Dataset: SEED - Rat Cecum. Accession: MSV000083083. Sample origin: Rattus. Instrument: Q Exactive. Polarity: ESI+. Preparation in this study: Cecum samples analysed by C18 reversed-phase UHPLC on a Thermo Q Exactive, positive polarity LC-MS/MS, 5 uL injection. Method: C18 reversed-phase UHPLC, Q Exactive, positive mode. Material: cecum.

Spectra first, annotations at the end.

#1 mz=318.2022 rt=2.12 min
mz:277.1318 ab:5
mz:187.1088 ab:16
mz:173.1284 ab:15 C8H17N2O2+
mz:169.8373 ab:5
mz:160.1157 ab:7
mz:159.1128 ab:100 C7H15N2O2+
mz:103.0945 ab:5
mz:102.0910 ab:9 C5H12NO+
mz:86.0964 ab:24 C5H12N+
mz:84.0808 ab:6 C5H10N+
mz:72.0810 ab:21 C4H10N+
mz:70.0651 ab:5 C4H8N+
mz:60.0448 ab:4 C2H6NO+
#2 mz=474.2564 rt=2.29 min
mz:427.7397 ab:7
mz:396.9319 ab:6
mz:344.7752 ab:7
mz:343.1612 ab:14 C14H23N4O6+
mz:309.9099 ab:7
mz:244.0925 ab:100 C9H14N3O5+
mz:238.1195 ab:8
mz:231.1700 ab:11 C11H23N2O3+
mz:226.0820 ab:28 C9H12N3O4+
mz:216.0981 ab:68 C8H14N3O4+
mz:201.1233 ab:9 C9H17N2O3+
mz:199.0716 ab:15 C8H11N2O4+
mz:185.0557 ab:11 C7H9N2O4+
mz:181.0608 ab:10 C8H9N2O3+
mz:157.0611 ab:8 C6H9N2O3+
mz:153.0668 ab:7 C7H9N2O2+
mz:132.1015 ab:8 C6H14NO2+
mz:129.1023 ab:22 C6H13N2O+
mz:115.1139 ab:5
mz:102.0552 ab:34 C4H8NO2+
mz:91.8594 ab:7
mz:87.0555 ab:13 C3H7N2O+
mz:86.0967 ab:54 C5H12N+
mz:84.0809 ab:14 C5H10N+
mz:84.0448 ab:11 C4H6NO+
mz:72.0810 ab:99 C4H10N+
mz:70.0656 ab:28 C4H8N+
mz:58.0657 ab:5 C3H8N+
#3 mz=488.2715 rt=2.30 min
mz:357.1779 ab:10
mz:329.1817 ab:7 C14H25N4O5+
mz:318.1644 ab:2
mz:300.1541 ab:3
mz:286.1390 ab:39 C12H20N3O5+
mz:258.1075 ab:6 C10H16N3O5+
mz:203.1391 ab:7 C9H19N2O3+
mz:197.1283 ab:2
mz:187.0711 ab:31 C7H11N2O4+
mz:171.1128 ab:29 C8H15N2O2+
mz:159.0763 ab:34 C6H11N2O3+
mz:157.1339 ab:4 C8H17N2O+
mz:143.1178 ab:30 C7H15N2O+
mz:141.0659 ab:6 C6H9N2O2+
mz:132.1017 ab:16 C6H14NO2+
mz:129.1020 ab:3
mz:86.0965 ab:23 C5H12N+
mz:72.0810 ab:100 C4H10N+
mz:55.0547 ab:4
#4 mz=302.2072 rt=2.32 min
mz:203.1390 ab:20 C9H19N2O3+ (C5H9NO lost)
mz:197.2008 ab:4 C12H25N2+
mz:180.0454 ab:4
mz:171.1132 ab:25 C8H15N2O2+
mz:157.1339 ab:6 C8H17N2O+
mz:143.1178 ab:52 C7H15N2O+
mz:132.1017 ab:18 C6H14NO2+
mz:108.9883 ab:4
mz:86.0965 ab:28 C5H12N+
mz:84.0812 ab:5 C5H10N+
mz:72.0810 ab:100 C4H10N+
mz:70.0653 ab:6 C4H8N+
mz:55.0547 ab:4
#5 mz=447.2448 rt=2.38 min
mz:229.1192 ab:22 C10H17N2O4+
mz:219.1331 ab:28 C9H19N2O4+
mz:217.0816 ab:4 C8H13N2O5+
mz:203.0650 ab:5
mz:201.1239 ab:25 C9H17N2O3+
mz:189.0866 ab:5 C7H13N2O4+
mz:183.1132 ab:9 C9H15N2O2+
mz:173.1288 ab:15 C8H17N2O2+
mz:143.1189 ab:4
mz:132.1020 ab:16 C6H14NO2+
mz:129.1028 ab:22 C6H13N2O+
mz:120.9323 ab:4
mz:86.0965 ab:100 C5H12N+
mz:84.0811 ab:7 C5H10N+
mz:72.0811 ab:28 C4H10N+
mz:70.0657 ab:22 C4H8N+
mz:60.0449 ab:5 C2H6NO+
mz:56.0498 ab:4
#6 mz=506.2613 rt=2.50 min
mz:364.1881 ab:6
mz:290.1496 ab:3
mz:245.1281 ab:5 C14H17N2O2+
mz:218.1218 ab:5
mz:217.1181 ab:100 C9H17N2O4+
mz:199.1076 ab:5 C9H15N2O3+
mz:143.0816 ab:4
mz:120.0807 ab:72 C8H10N+
mz:115.0866 ab:5 C5H11N2O+
mz:86.0965 ab:2
mz:70.0654 ab:74 C4H8N+
#7 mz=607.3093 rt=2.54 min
mz:318.1659 ab:60 C13H24N3O6+
mz:300.1547 ab:7 C13H22N3O5+
mz:282.1449 ab:10 C13H20N3O4+
mz:281.0889 ab:5 C11H13N4O5+
mz:221.1136 ab:7
mz:203.1023 ab:9 C8H15N2O4+
mz:199.1071 ab:33 C9H15N2O3+
mz:185.0932 ab:5
mz:181.0966 ab:5 C9H13N2O2+
mz:171.1129 ab:44 C8H15N2O2+
mz:120.0807 ab:83 C8H10N+
mz:86.0969 ab:6 C5H12N+
mz:74.0608 ab:4 C3H8NO+
mz:71.0654 ab:4
mz:70.0654 ab:100 C4H8N+
#8 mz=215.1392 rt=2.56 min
mz:215.1392 ab:16 C10H19N2O3+ (precursor)
mz:204.9333 ab:2
mz:176.9384 ab:4
mz:86.0964 ab:8 C5H12N+
mz:84.9598 ab:5
mz:72.0810 ab:15 C4H10N+
mz:70.0654 ab:100 C4H8N+
#9 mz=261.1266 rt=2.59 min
mz:261.1270 ab:31 C11H21N2O3S+ (precursor)
mz:257.9360 ab:4
mz:250.9703 ab:3
mz:230.9389 ab:4
mz:215.1212 ab:17 C10H19N2OS+ (CH2O2 lost)
mz:197.1282 ab:4
mz:172.0789 ab:17 C8H14NOS+ (C3H7NO2 lost)
mz:158.1175 ab:20 C8H16NO2+
mz:132.1018 ab:46 C6H14NO2+
mz:120.0809 ab:6 C8H10N+
mz:102.0371 ab:100 C4H8NS+
mz:86.0964 ab:54 C5H12N+
mz:85.0107 ab:41 C4H5S+
mz:84.0807 ab:6 C5H10N+
mz:65.9274 ab:3
#10 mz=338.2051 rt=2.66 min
mz:338.2048 ab:100 C15H29N3NaO4+ (precursor)
mz:225.1209 ab:46 C9H18N2NaO3+
mz:168.0834 ab:3
mz:154.0833 ab:21 C6H13NNaO2+
mz:136.0268 ab:2
mz:112.0365 ab:4 C3H7NNaO2+
mz:86.0966 ab:4 C5H12N+
mz:84.0812 ab:4 C5H10N+
mz:70.0656 ab:3 C4H8N+
#11 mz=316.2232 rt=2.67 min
mz:185.1281 ab:18 C9H17N2O2+
mz:177.9906 ab:5
mz:157.1334 ab:83 C8H17N2O+
mz:132.1015 ab:8 C6H14NO2+
mz:120.0813 ab:7 C8H10N+
mz:110.9458 ab:5
mz:105.9262 ab:5
mz:86.0965 ab:100 C5H12N+
mz:72.0814 ab:4 C4H10N+
mz:65.0007 ab:4
#12 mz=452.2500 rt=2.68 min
mz:452.2477 ab:100 C19H35N5NaO6+ (precursor)
mz:435.2173 ab:3
mz:340.1653 ab:3
mz:339.1640 ab:70 C13H24N4NaO5+
mz:338.1796 ab:2
mz:322.1387 ab:3
mz:321.1528 ab:3 C13H22N4NaO4+
mz:294.8026 ab:2
mz:293.1574 ab:15 C12H22N4NaO3+
mz:226.0798 ab:70 C7H13N3NaO4+
mz:209.0525 ab:3
mz:208.0694 ab:6 C7H11N3NaO3+
mz:180.0739 ab:7 C6H11N3NaO2+
mz:155.0428 ab:6 C4H8N2NaO3+
mz:136.0761 ab:2
mz:129.1021 ab:3 C6H13N2O+
mz:120.0809 ab:2
mz:86.0964 ab:9 C5H12N+
mz:84.0808 ab:2
mz:72.0810 ab:3
mz:70.0655 ab:6 C4H8N+
#13 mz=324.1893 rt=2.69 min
mz:324.1892 ab:100 C14H27N3NaO4+ (precursor)
mz:211.1051 ab:66 C8H16N2NaO3+
mz:182.8311 ab:2
mz:174.1602 ab:2
mz:154.0835 ab:10 C6H13NNaO2+
mz:123.9390 ab:2
mz:98.0216 ab:5 C2H5NNaO2+
mz:86.0964 ab:12 C5H12N+
mz:84.0808 ab:4 C5H10N+
#14 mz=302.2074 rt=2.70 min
mz:189.1235 ab:6 C8H17N2O3+
mz:171.1126 ab:10 C8H15N2O2+
mz:143.1180 ab:29 C7H15N2O+
mz:133.8266 ab:3
mz:132.1020 ab:7 C6H14NO2+
mz:120.0805 ab:4 C8H10N+
mz:86.0964 ab:100 C5H12N+
mz:84.0807 ab:3
mz:70.0657 ab:8 C4H8N+
mz:69.0702 ab:3
mz:68.0446 ab:2
#15 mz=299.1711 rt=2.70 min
mz:299.1695 ab:11 C13H23N4O4+ (precursor)
mz:282.1451 ab:11 C13H20N3O4+ (NH3 lost)
mz:281.1603 ab:7 C13H21N4O3+ (H2O lost)
mz:250.7717 ab:6
mz:240.1333 ab:62 C11H18N3O3+ (C2H5NO lost)
mz:194.1286 ab:13 C10H16N3O+
mz:186.0875 ab:37 C7H12N3O3+
mz:179.0332 ab:7
mz:158.0921 ab:54 C6H12N3O2+
mz:141.0659 ab:12 C6H9N2O2+
mz:113.0710 ab:8 C5H9N2O+
mz:99.0552 ab:47 C4H7N2O+
mz:86.0964 ab:100 C5H12N+
mz:72.0810 ab:10 C4H10N+
mz:70.0870 ab:5
mz:70.0654 ab:9 C4H8N+
mz:69.0703 ab:5 C5H9+
#16 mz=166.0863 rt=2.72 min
mz:142.9670 ab:12
mz:137.0962 ab:2
mz:121.0842 ab:5
mz:120.9809 ab:4
mz:120.0807 ab:100 C8H10N+ (CH2O2 lost)
mz:119.0857 ab:9
mz:103.0541 ab:2
mz:102.9701 ab:11
mz:91.0542 ab:4
mz:84.9597 ab:73
#17 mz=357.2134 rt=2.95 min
mz:357.2134 ab:19 C16H29N4O5+ (precursor)
mz:339.2034 ab:2
mz:260.1598 ab:2
mz:244.1291 ab:4 C10H18N3O4+
mz:226.1182 ab:33 C10H16N3O3+
mz:203.1395 ab:4 C9H19N2O3+
mz:155.0814 ab:58 C7H11N2O2+
mz:132.1022 ab:11 C6H14NO2+
mz:129.0658 ab:4 C5H9N2O2+
mz:127.0868 ab:10 C6H11N2O+
mz:120.0807 ab:2
mz:101.0711 ab:3
mz:86.0966 ab:11 C5H12N+
mz:72.0812 ab:3
mz:71.0688 ab:2
mz:70.0654 ab:100 C4H8N+
#18 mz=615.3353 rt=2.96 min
mz:524.4541 ab:3
mz:395.1922 ab:13
mz:388.2260 ab:6
mz:387.2233 ab:53
mz:298.1744 ab:16
mz:281.1689 ab:4
mz:280.1659 ab:23 C14H22N3O3+
mz:229.1184 ab:15 C10H17N2O4+
mz:212.1994 ab:3
mz:203.1387 ab:15 C9H19N2O3+
mz:201.1233 ab:44 C9H17N2O3+
mz:185.0919 ab:43 C8H13N2O3+
mz:183.1124 ab:5 C9H15N2O2+
mz:173.1286 ab:16 C8H17N2O2+
mz:168.0851 ab:3
mz:167.0816 ab:56 C8H11N2O2+
mz:157.0970 ab:25 C7H13N2O2+
mz:155.1176 ab:3
mz:141.1017 ab:3
mz:133.0638 ab:3
mz:129.1026 ab:5 C6H13N2O+
mz:86.0965 ab:73 C5H12N+
mz:70.0654 ab:100 C4H8N+

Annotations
1 (318.2022): Likely formula C14H27N3O5 ([M+H]+, ion C14H28N3O5+). Likely class: Carboxylic acids and derivatives.
Candidates for C14H27N3O5 [M+H]+, with the chance of each: 0.14 Ser-Val-Leu, CC(C)CC(NC(=O)C(NC(=O)C(N)CO)C(C)C)C(=O)O; 0.12 Ser-Val-Ile, CCC(C)C(NC(=O)C(NC(=O)C(N)CO)C(C)C)C(=O)O; 0.74 other
2 (474.2564): Likely formula C20H35N5O8 ([M+H]+, ion C20H36N5O8+).
3 (488.2715): Likely formula C21H37N5O8 ([M+H]+, ion C21H38N5O8+).
Candidates for C21H37N5O8 [M+H]+, with the chance of each: 0.10 CC(C)CC(NC(=O)C(C)NC(=O)C(CC(=O)O)NC(=O)C(C)NC(=O)C(N)C(C)C)C(=O)O (in silico); 0.90 other
4 (302.2072): Likely formula C14H27N3O4 ([M+H]+, ion C14H28N3O4+).
Candidates for C14H27N3O4 [M+H]+, with the chance of each: 0.17 Ala-Val-Ile, CCC(C)C(NC(=O)C(NC(=O)C(C)N)C(C)C)C(=O)O; 0.12 Ala-Val-Leu, CC(C)CC(NC(=O)C(NC(=O)C(C)N)C(C)C)C(=O)O; 0.71 other
5 (447.2448): Likely formula C19H34N4O8 ([M+H]+, ion C19H35N4O8+). Likely class: Polypeptides.
Candidates for C19H34N4O8 [M+H]+, with the chance of each: 0.08 CCC(C)C(NC(=O)C(CO)NC(=O)C(CC(=O)O)NC(=O)C(N)CC(C)C)C(=O)O (in silico); 0.04 CC(C)CC(N)C(=O)NC(CC(=O)O)C(=O)NC(CO)C(=O)NC(CC(C)C)C(=O)O (in silico); 0.88 other
6 (506.2613): Likely formula C24H35N5O7 ([M+H]+, ion C24H36N5O7+).
Candidates for C24H35N5O7 [M+H]+, with the chance of each: 0.17 CC(N)C(=O)NC(C)C(=O)NC(Cc1ccccc1)C(=O)N1CCCC1C(=O)NC(C(=O)O)C(C)O (in silico); 0.83 other
7 (607.3093): The ion is C28H43N6O9+.
8 (215.1392): C10H18N2O3, [M+H]+: H-Pro-Val-OH or an isomer (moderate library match). CC(C)C(NC(=O)C1CCCN1)C(=O)O
9 (261.1266): Likely formula C11H20N2O3S ([M+H]+, ion C11H21N2O3S+). Likely class: Carboxylic acids and derivatives.
10 (338.2051): Likely formula C15H29N3O4 ([M+Na]+, ion C15H29N3NaO4+).
11 (316.2232): Likely formula C15H29N3O4 ([M+H]+, ion C15H30N3O4+).
Candidates for C15H29N3O4 [M+H]+, with the chance of each: 0.08 Ala-Ile-Ile, CCC(C)C(NC(=O)C(NC(=O)C(C)N)C(C)CC)C(=O)O; 0.06 Ala-Ile-Leu, CCC(C)C(NC(=O)C(C)N)C(=O)NC(CC(C)C)C(=O)O; 0.05 Ala-Leu-Ile, CCC(C)C(NC(=O)C(CC(C)C)NC(=O)C(C)N)C(=O)O; 0.03 Ala-Leu-Leu, CC(C)CC(NC(=O)C(CC(C)C)NC(=O)C(C)N)C(=O)O; 0.78 other
12 (452.2500): Likely formula C19H35N5O6 ([M+Na]+, ion C19H35N5NaO6+).
13 (324.1893): Likely formula C14H27N3O4 ([M+Na]+, ion C14H27N3NaO4+).
14 (302.2074): Likely formula C14H27N3O4 ([M+H]+, ion C14H28N3O4+).
15 (299.1711): The ion is C13H23N4O4+.
16 (166.0863): Likely formula C9H11NO2 ([M+H]+, ion C9H12NO2+).
Candidates for C9H11NO2 [M+H]+, with the chance of each: 0.27 Phenylalanine, NC(Cc1ccccc1)C(=O)O; 0.73 other
17 (357.2134): Likely formula C16H28N4O5 ([M+H]+, ion C16H29N4O5+). Likely class: Polypeptides.
Candidates for C16H28N4O5 [M+H]+, with the chance of each: 0.12 CC(C)CC(NC(=O)C(C)NC(=O)CNC(=O)C1CCCN1)C(=O)O (in silico); 0.06 CCC(C)C(NC(=O)C(C)NC(=O)CNC(=O)C1CCCN1)C(=O)O (in silico); 0.82 other
18 (615.3353): Likely formula C27H46N6O10 ([M+H]+, ion C27H47N6O10+).
